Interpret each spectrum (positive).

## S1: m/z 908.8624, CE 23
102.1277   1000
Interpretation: Ion formula C57H114NO6+; adduct and structure open. Eluted at 12.1 min.

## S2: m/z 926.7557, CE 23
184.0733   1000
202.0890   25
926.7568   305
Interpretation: Level 3: PC 46:2 | C54H104NO8P | [M+H]+. Eluted at 10.5 min.
Assigned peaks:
926.7568 = C54H105NO8P+ precursor
184.0733 = C5H15NO4P+

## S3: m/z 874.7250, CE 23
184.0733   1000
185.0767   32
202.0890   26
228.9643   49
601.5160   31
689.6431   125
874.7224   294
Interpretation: PC 42:0, C50H100NO8P, [M+H]+; phosphatidylcholine by its class-specific fragments. Sum composition; the individual chains are not resolved. Eluted at 10.3 min.
Assigned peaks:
874.7224 = C50H101NO8P+ precursor
689.6431 = C45H85O4+ (loss of C5H16NO4P)
184.0733 = C5H15NO4P+

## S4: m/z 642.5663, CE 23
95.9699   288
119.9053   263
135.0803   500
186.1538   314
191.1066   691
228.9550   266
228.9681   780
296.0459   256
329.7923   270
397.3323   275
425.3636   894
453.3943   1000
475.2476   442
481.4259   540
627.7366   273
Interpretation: Tentative composition C38H76NO6+. Eluted at 12.8 min.
Assigned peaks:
481.4259 = C30H57O4+ (loss of C8H19NO2)
453.3943 = C28H53O4+ (loss of C10H23NO2)
425.3636 = C26H49O4+
397.3323 = C24H45O4+
191.1066 = C12H15O2+
135.0803 = C9H11O+

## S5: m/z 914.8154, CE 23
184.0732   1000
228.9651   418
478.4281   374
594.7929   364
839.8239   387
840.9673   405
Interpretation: Unassigned. Eluted at 11.6 min.

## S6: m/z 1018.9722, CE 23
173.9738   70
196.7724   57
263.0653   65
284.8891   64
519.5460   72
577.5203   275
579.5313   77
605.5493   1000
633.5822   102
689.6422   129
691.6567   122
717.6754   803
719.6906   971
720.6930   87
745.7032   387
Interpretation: Lipid: TG 62:1 (C65H124O6, [M+NH4]+). Eluted at 14.6 min.
Assigned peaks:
719.6906 = C47H91O4+
717.6754 = C47H89O4+
689.6422 = C45H85O4+
633.5822 = C41H77O4+
605.5493 = C39H73O4+
577.5203 = C37H69O4+

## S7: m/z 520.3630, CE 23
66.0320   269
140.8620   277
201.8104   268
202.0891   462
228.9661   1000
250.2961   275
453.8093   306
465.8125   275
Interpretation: Not annotated. Eluted at 15.8 min.

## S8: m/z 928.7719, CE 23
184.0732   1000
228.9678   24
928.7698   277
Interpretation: Level 3: PC 46:1 | C54H106NO8P | [M+H]+. Eluted at 10.7 min.
Assigned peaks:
928.7698 = C54H107NO8P+ precursor
184.0732 = C5H15NO4P+

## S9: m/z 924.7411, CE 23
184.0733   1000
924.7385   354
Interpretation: Lipid: PC 46:3 (C54H102NO8P, [M+H]+). Eluted at 10.1 min.
Assigned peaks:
924.7385 = C54H103NO8P+ precursor
184.0733 = C5H15NO4P+

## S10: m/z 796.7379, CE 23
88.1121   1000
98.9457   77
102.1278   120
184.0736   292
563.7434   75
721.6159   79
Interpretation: Ion formula C49H98NO6+; adduct and structure open. Eluted at 10.3 min.
Assigned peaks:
184.0736 = C9H12O4+•

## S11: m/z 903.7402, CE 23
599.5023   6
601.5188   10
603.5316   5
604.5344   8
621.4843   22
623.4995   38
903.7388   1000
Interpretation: C57H100NaO6+; most likely C57H100O6 as [M+Na]+. No structure assigned. Class: Glycerolipids. Eluted at 11.7 min.
Assigned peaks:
903.7388 = C57H100NaO6+ precursor
623.4995 = C39H68NaO4+
621.4843 = C39H66NaO4+
603.5316 = C37H72NaO4+
601.5188 = C39H69O4+

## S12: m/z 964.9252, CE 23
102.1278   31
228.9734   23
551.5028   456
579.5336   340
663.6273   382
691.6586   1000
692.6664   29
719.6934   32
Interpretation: [M+NH4]+ of TG 58:0, C61H118O6 (rule-based lipid annotation). Sum composition; the individual chains are not resolved. Eluted at 14.1 min.
Assigned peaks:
691.6586 = C45H87O4+
663.6273 = C43H83O4+
579.5336 = C37H71O4+
551.5028 = C35H67O4+

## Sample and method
Species: Homo sapiens
MS platform: Thermo Orbitrap Exploris 240
Time: 72 hours post infection
Material: cultured fibroblast cells
Strain: HFF-hTERT fibroblasts
Treatment: HCMV infection (TB40/E-GFP)
Sample: sample source: Primary human fibroblast cells (HFF)
Project: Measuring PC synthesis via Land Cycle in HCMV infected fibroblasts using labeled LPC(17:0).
